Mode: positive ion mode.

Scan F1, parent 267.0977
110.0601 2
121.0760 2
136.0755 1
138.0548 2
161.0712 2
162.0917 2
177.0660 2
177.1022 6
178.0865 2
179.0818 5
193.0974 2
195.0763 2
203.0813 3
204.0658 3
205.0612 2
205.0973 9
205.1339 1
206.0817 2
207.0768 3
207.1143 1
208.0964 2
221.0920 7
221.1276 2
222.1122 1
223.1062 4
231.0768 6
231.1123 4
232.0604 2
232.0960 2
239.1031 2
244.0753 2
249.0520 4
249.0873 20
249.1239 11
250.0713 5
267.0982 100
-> Composition C12H15N2O5+; not identified further. Retention time: 1.0 min.
Annotated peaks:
- m/z 267.0982 precursor
- m/z 250.0713 C12H12NO5+ (NH3 lost)
- m/z 249.0873 C12H13N2O4+ (H2O lost)
- m/z 239.1031 C11H15N2O4+ (CO lost)
- m/z 232.0604 C12H10NO4+ (H2O + NH3 lost)
- m/z 231.0768 C12H11N2O3+ (2 H2O lost)
- m/z 221.0920 C11H13N2O3+ (CH2O2 lost)
- m/z 208.0964 C11H14NO3+ (CHNO2 lost)
- m/z 207.0768 C10H11N2O3+ (C2H4O2 lost)
- m/z 206.0817 C11H12NO3+ (CH3NO2 lost)
- m/z 205.0973 C11H13N2O2+ (CH2O3 lost)
- m/z 205.0612 C10H9N2O3+ (C2H6O2 lost)
- m/z 204.0658 C11H10NO3+ (CH5NO2 lost)
- m/z 203.0813 C11H11N2O2+ (CH2O2 + H2O lost)
- m/z 195.0763 C9H11N2O3+ (C3H4O2 lost)
- m/z 193.0974 C10H13N2O2+ (C2H2O3 lost)
- m/z 179.0818 C9H11N2O2+ (C3H4O3 lost)
- m/z 178.0865 C10H12NO2+ (C2H3NO3 lost)
- m/z 177.1022 C10H13N2O+ (C2H2O4 lost)
- m/z 177.0660 C9H9N2O2+ (C3H6O3 lost)
- m/z 162.0917 C10H12NO+
- m/z 161.0712 C9H9N2O+
- m/z 138.0548 C7H8NO2+
- m/z 136.0755 C8H10NO+
- m/z 121.0760 C7H9N2+
- m/z 110.0601 C6H8NO+

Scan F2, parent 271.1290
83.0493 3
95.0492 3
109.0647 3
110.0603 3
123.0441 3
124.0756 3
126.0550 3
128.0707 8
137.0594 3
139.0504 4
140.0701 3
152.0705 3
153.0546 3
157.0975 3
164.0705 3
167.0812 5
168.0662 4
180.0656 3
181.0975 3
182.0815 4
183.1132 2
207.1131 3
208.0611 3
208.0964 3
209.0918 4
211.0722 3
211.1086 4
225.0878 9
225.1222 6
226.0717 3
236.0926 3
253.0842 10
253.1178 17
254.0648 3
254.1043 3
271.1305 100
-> Composition C12H19N2O5+; not identified further. Retention time: 1.0 min.
Annotated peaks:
- m/z 271.1305 precursor
- m/z 253.1178 C12H17N2O4+ (H2O lost)
- m/z 236.0926 C12H14NO4+ (H2O + NH3 lost)
- m/z 226.0717 C10H12NO5+ (C2H7N lost)
- m/z 225.0878 C10H13N2O4+ (C2H6O lost)
- m/z 211.1086 C10H15N2O3+ (C2H4O2 lost)
- m/z 211.0722 C9H11N2O4+ (C3H8O lost)
- m/z 209.0918 C10H13N2O3+ (C2H6O2 lost)
- m/z 208.0964 C11H14NO3+ (CH5NO2 lost)
- m/z 208.0611 C10H10NO4+ (C2H9NO lost)
- m/z 207.1131 C11H15N2O2+ (CH2O2 + H2O lost)
- m/z 183.1132 C9H15N2O2+ (C3H4O3 lost)
- m/z 182.0815 C9H12NO3+ (C3H7NO2 lost)
- m/z 181.0975 C9H13N2O2+ (C3H6O3 lost)
- m/z 180.0656 C9H10NO3+ (C3H9NO2 lost)
- m/z 168.0662 C8H10NO3+
- m/z 167.0812 C8H11N2O2+
- m/z 164.0705 C9H10NO2+
- m/z 157.0975 C7H13N2O2+
- m/z 153.0546 C8H9O3+
- m/z 152.0705 C8H10NO2+
- m/z 140.0701 C7H10NO2+
- m/z 139.0504 C6H7N2O2+
- m/z 137.0594 C8H9O2+
- m/z 128.0707 C6H10NO2+
- m/z 126.0550 C6H8NO2+
- m/z 124.0756 C7H10NO+
- m/z 123.0441 C7H7O2+
- m/z 110.0603 C6H8NO+
- m/z 109.0647 C7H9O+
- m/z 95.0492 C6H7O+
- m/z 83.0493 C5H7O+

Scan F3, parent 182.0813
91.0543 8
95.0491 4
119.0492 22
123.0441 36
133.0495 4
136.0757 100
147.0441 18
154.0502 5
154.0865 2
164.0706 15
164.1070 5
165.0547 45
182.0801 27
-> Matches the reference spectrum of Tyrosine. Formula C9H11NO3, ion [M+H]+, structure NC(Cc1ccc(O)cc1)C(=O)O. Isomers are not excluded. Retention time: 0.9 min.
Annotated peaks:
- m/z 182.0801 precursor
- m/z 165.0547 C9H9O3+ (NH3 lost)
- m/z 147.0441 C9H7O2+ (H2O + NH3 lost)
- m/z 136.0757 C8H10NO+ (CH2O2 lost)
- m/z 123.0441 C7H7O2+ (C2H5NO lost)
- m/z 119.0492 C8H7O+ (CH5NO2 lost)
- m/z 95.0491 C6H7O+ (C3H5NO2 lost)
- m/z 91.0543 C7H7+ (C2H5NO3 lost)

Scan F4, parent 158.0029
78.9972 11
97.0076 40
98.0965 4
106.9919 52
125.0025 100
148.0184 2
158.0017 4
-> No confident match or formula. Retention time: 1.1 min.

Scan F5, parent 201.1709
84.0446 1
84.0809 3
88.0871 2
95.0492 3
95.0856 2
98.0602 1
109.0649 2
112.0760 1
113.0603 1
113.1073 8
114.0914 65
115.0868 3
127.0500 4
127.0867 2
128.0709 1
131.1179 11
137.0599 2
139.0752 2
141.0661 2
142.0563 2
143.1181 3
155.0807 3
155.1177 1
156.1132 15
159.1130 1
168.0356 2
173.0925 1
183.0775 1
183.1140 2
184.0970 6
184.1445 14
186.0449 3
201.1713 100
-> Ion C9H21N4O+, likely [M+H]+ of C9H20N4O; structure open. Retention time: 1.1 min.
Annotated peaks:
- m/z 201.1713 precursor
- m/z 184.1445 C9H18N3O+ (NH3 lost)
- m/z 156.1132 C7H14N3O+ (C2H7N lost)
- m/z 143.1181 C7H15N2O+ (C2H6N2 lost)
- m/z 131.1179 C6H15N2O+ (C3H6N2 lost)
- m/z 115.0868 C5H11N2O+ (C4H10N2 lost)
- m/z 114.0914 C6H12NO+ (C3H9N3 lost)
- m/z 113.1073 C6H13N2+ (C3H8N2O lost)
- m/z 95.0492 C6H7O+
- m/z 84.0809 C5H10N+

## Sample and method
Source given for the study: environmental samples
Acquired on: Q Exactive
Preparation in this study: Seawater filtered (0.2 um Sterivex), acidified to pH 2, extracted on PPL cartridges, eluted with methanol; analysed by UHPLC-Q Exactive orbitrap LC-MS/MS.
Study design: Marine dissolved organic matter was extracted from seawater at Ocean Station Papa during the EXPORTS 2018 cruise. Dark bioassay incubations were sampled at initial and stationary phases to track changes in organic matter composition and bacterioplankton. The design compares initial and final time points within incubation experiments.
Run details: setting: dark incubation experiment; extract: PPL solid-phase extraction, methanol eluate; material: seawater dissolved organic matter extract
Data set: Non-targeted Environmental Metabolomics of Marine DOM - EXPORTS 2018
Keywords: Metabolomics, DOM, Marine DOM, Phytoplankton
